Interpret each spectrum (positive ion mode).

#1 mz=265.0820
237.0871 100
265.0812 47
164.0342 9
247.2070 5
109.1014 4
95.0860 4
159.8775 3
Best ion formula, uncertain: C12H13N2O5+. RT = 587 s.
Assigned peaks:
- 265.0812 C12H13N2O5+ (precursor)
- 237.0871 C11H13N2O4+ loss of CO
- 164.0342 C8H6NO3+ loss of C4H7NO2

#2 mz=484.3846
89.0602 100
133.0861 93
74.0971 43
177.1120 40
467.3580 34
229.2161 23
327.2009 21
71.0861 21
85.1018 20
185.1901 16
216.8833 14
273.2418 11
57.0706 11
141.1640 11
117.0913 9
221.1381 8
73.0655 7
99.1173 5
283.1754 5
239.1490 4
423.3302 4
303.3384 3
Composition C24H54NO8+; not identified further. Class: Organooxygen compounds. RT = 596 s.
Assigned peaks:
- 467.3580 C24H51O8+ loss of NH3
- 327.2009 C14H31O8+ loss of C10H23N
- 283.1754 C12H27O7+
- 239.1490 C10H23O6+
- 229.2161 C14H29O2+
- 221.1381 C10H21O5+
- 185.1901 C12H25O+
- 177.1120 C8H17O4+
- 141.1640 C10H21+
- 133.0861 C6H13O3+
- 117.0913 C6H13O2+
- 99.1173 C7H15+
- 89.0602 C4H9O2+
- 85.1018 C6H13+
- 73.0655 C4H9O+
- 71.0861 C5H11+
- 57.0706 C4H9+

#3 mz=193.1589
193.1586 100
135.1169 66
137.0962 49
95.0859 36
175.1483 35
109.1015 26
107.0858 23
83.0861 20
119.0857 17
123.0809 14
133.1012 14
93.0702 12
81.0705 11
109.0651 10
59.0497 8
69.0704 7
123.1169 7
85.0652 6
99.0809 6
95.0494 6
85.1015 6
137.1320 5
C13H21O+; most likely C13H20O as [M+H]+. No structure assigned. RT = 591 s.
Possible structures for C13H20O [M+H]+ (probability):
- beta-ionone, CC(=O)C=CC1=C(C)CCCC1(C)C 0.24
- not listed 0.76
Assigned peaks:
- 193.1586 C13H21O+ (precursor)
- 175.1483 C13H19+ loss of H2O
- 137.1320 C10H17+ loss of C3H4O
- 137.0962 C9H13O+ loss of C4H8
- 135.1169 C10H15+ loss of C3H6O
- 133.1012 C10H13+ loss of C3H8O
- 123.1169 C9H15+ loss of C4H6O
- 123.0809 C8H11O+ loss of C5H10
- 119.0857 C9H11+ loss of C4H10O
- 109.1015 C8H13+ loss of C5H8O
- 109.0651 C7H9O+ loss of C6H12
- 107.0858 C8H11+ loss of C5H10O
- 99.0809 C6H11O+ loss of C7H10
- 95.0859 C7H11+ loss of C6H10O
- 95.0494 C6H7O+ loss of C7H14
- 93.0702 C7H9+ loss of C6H12O
- 85.1015 C6H13+ loss of C7H8O
- 85.0652 C5H9O+ loss of C8H12
- 83.0861 C6H11+ loss of C7H10O
- 81.0705 C6H9+ loss of C7H12O
- 69.0704 C5H9+ loss of C8H12O
- 59.0497 C3H7O+ loss of C10H14

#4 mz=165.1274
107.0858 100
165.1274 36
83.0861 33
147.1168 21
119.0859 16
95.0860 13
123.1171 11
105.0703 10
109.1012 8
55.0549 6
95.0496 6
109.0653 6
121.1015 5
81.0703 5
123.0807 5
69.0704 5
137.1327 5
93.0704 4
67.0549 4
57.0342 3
Composition C11H17O+; not identified further. RT = 588 s.
Assigned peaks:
- 165.1274 C11H17O+ (precursor)
- 147.1168 C11H15+ loss of H2O
- 137.1327 C10H17+ loss of CO
- 123.1171 C9H15+ loss of C2H2O
- 123.0807 C8H11O+ loss of C3H6
- 121.1015 C9H13+ loss of C2H4O
- 119.0859 C9H11+ loss of C2H6O
- 109.1012 C8H13+ loss of C3H4O
- 109.0653 C7H9O+ loss of C4H8
- 107.0858 C8H11+ loss of C3H6O
- 105.0703 C8H9+ loss of C3H8O
- 95.0860 C7H11+ loss of C4H6O
- 95.0496 C6H7O+ loss of C5H10
- 83.0861 C6H11+ loss of C5H6O
- 81.0703 C6H9+ loss of C5H8O
- 69.0704 C5H9+ loss of C6H8O
- 55.0549 C4H7+ loss of C7H10O

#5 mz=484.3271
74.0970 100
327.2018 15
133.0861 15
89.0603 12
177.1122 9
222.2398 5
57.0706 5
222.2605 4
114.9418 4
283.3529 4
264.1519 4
Unassigned. RT = 593 s

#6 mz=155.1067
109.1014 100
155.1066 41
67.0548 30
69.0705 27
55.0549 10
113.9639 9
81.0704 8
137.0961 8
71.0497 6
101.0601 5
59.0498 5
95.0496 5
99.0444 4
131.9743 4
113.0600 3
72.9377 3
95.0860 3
C9H15O2+; most likely C9H14O2 as [M+H]+. No structure assigned. RT = 596 s.
Assigned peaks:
- 155.1066 C9H15O2+ (precursor)
- 137.0961 C9H13O+ loss of H2O
- 109.1014 C8H13+ loss of CH2O2
- 101.0601 C5H9O2+ loss of C4H6
- 99.0444 C5H7O2+ loss of C4H8
- 95.0496 C6H7O+ loss of C3H8O
- 81.0704 C6H9+ loss of C3H6O2
- 71.0497 C4H7O+ loss of C5H8O
- 69.0705 C5H9+ loss of C4H6O2
- 67.0548 C5H7+ loss of C4H8O2
- 59.0498 C3H7O+ loss of C6H8O
- 55.0549 C4H7+ loss of C5H8O2

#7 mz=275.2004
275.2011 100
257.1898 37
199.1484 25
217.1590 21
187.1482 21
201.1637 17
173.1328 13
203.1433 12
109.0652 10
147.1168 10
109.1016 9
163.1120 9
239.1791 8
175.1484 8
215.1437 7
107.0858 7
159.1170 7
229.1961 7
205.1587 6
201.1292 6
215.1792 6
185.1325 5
Composition C18H27O2+; not identified further. RT = 588 s.
Assigned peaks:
- 275.2011 C18H27O2+ (precursor)
- 257.1898 C18H25O+ loss of H2O
- 239.1791 C18H23+ loss of 2 H2O
- 229.1961 C17H25+ loss of CH2O2
- 217.1590 C15H21O+ loss of C3H6O
- 215.1792 C16H23+ loss of C2H4O2
- 215.1437 C15H19O+ loss of C3H8O
- 205.1587 C14H21O+ loss of C4H6O
- 203.1433 C14H19O+ loss of C4H8O
- 201.1637 C15H21+ loss of C3H6O2
- 199.1484 C15H19+ loss of C3H8O2
- 187.1482 C14H19+ loss of C4H8O2
- 185.1325 C14H17+ loss of C4H10O2
- 175.1484 C13H19+ loss of C5H8O2
- 173.1328 C13H17+ loss of C5H10O2
- 163.1120 C11H15O+ loss of C7H12O
- 159.1170 C12H15+ loss of C6H12O2
- 147.1168 C11H15+ loss of C7H12O2
- 109.1016 C8H13+ loss of C10H14O2
- 109.0652 C7H9O+ loss of C11H18O
- 107.0858 C8H11+ loss of C10H16O2

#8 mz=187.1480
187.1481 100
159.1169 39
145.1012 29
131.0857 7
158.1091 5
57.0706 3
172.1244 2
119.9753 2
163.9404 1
Composition C14H19+; not identified further. RT = 588 s.
Assigned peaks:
- 187.1481 C14H19+ (precursor)
- 159.1169 C12H15+ loss of C2H4
- 158.1091 C12H14+•
- 145.1012 C11H13+ loss of C3H6
- 131.0857 C10H11+ loss of C4H8
- 57.0706 C4H9+ loss of C10H10

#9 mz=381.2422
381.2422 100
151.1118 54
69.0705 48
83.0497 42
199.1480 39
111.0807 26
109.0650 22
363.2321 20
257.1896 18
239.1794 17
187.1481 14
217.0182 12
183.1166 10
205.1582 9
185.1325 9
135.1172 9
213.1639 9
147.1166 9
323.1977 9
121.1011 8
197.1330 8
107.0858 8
Composition C25H33O3+; not identified further. RT = 589 s.
Assigned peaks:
- 381.2422 C25H33O3+ (precursor)
- 363.2321 C25H31O2+ loss of H2O
- 257.1896 C18H25O+ loss of C7H8O2
- 239.1794 C18H23+ loss of C7H10O3
- 213.1639 C16H21+ loss of C9H12O3
- 205.1582 C14H21O+ loss of C11H12O2
- 199.1480 C15H19+ loss of C10H14O3
- 197.1330 C15H17+ loss of C10H16O3
- 187.1481 C14H19+ loss of C11H14O3
- 185.1325 C14H17+ loss of C11H16O3
- 183.1166 C14H15+ loss of C11H18O3
- 151.1118 C10H15O+
- 147.1166 C11H15+
- 135.1172 C10H15+
- 121.1011 C9H13+
- 111.0807 C7H11O+
- 109.0650 C7H9O+
- 107.0858 C8H11+
- 83.0497 C5H7O+
- 69.0705 C5H9+

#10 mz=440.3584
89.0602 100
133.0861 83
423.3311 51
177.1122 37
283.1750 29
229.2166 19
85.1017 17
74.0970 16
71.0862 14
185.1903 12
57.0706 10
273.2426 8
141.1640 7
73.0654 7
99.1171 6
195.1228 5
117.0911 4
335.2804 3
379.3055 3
C22H50NO7+; most likely C22H46O7 as [M+NH4]+. No structure assigned. Class: Organooxygen compounds. RT = 596 s.
Possible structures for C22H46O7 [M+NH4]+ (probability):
- CCCCCCCCCCOCCOCCOCCOCCOCCOCCO 0.45
- CC(C)CCCCCCCOCCOCCOCCOCCOCCOCCO 0.06
- not listed 0.49
Assigned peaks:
- 423.3311 C22H47O7+ loss of NH3
- 283.1750 C12H27O7+ loss of C10H23N
- 229.2166 C14H29O2+
- 195.1228 C8H19O5+
- 185.1903 C12H25O+
- 177.1122 C8H17O4+
- 141.1640 C10H21+
- 133.0861 C6H13O3+
- 117.0911 C6H13O2+
- 99.1171 C7H15+
- 89.0602 C4H9O2+
- 85.1017 C6H13+
- 73.0654 C4H9O+
- 71.0862 C5H11+
- 57.0706 C4H9+

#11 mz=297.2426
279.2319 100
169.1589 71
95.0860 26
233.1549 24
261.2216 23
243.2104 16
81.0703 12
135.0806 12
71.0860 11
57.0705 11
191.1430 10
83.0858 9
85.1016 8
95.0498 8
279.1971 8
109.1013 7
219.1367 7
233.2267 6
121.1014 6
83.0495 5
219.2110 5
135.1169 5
Composition C18H33O3+; not identified further. RT = 591 s.
Assigned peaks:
- 279.2319 C18H31O2+ loss of H2O
- 261.2216 C18H29O+ loss of 2 H2O
- 243.2104 C18H27+ loss of 3 H2O
- 233.2267 C17H29+ loss of CH2O2 + H2O
- 219.2110 C16H27+ loss of C2H6O3
- 169.1589 C11H21O+ loss of C7H12O2
- 135.1169 C10H15+ loss of C8H18O3
- 135.0806 C9H11O+ loss of C9H22O2
- 121.1014 C9H13+ loss of C9H20O3
- 109.1013 C8H13+ loss of C10H20O3
- 95.0860 C7H11+
- 95.0498 C6H7O+
- 85.1016 C6H13+
- 83.0858 C6H11+
- 83.0495 C5H7O+
- 81.0703 C6H9+
- 71.0860 C5H11+
- 57.0705 C4H9+

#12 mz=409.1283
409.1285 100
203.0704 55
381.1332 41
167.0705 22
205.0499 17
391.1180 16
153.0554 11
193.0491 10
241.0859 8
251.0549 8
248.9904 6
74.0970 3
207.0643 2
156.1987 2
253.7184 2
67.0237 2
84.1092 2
Composition C23H21O7+; not identified further. RT = 586 s.
Assigned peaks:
- 409.1285 C23H21O7+ (precursor)
- 391.1180 C23H19O6+ loss of H2O
- 381.1332 C22H21O6+ loss of CO
- 251.0549 C12H11O6+ loss of C11H10O
- 241.0859 C15H13O3+ loss of C8H8O4
- 205.0499 C11H9O4+
- 203.0704 C12H11O3+
- 193.0491 C10H9O4+
- 167.0705 C9H11O3+
- 153.0554 C8H9O3+

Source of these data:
MS platform: Q Exactive HF
Preparation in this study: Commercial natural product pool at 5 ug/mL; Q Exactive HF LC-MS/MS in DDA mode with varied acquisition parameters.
Run details: material: commercial natural products pool; dose: 5 ug/mL; method: DDA, NCE 20
Study: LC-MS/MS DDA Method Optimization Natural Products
Keywords: Natural compounds, Parameters, DDA
Accession: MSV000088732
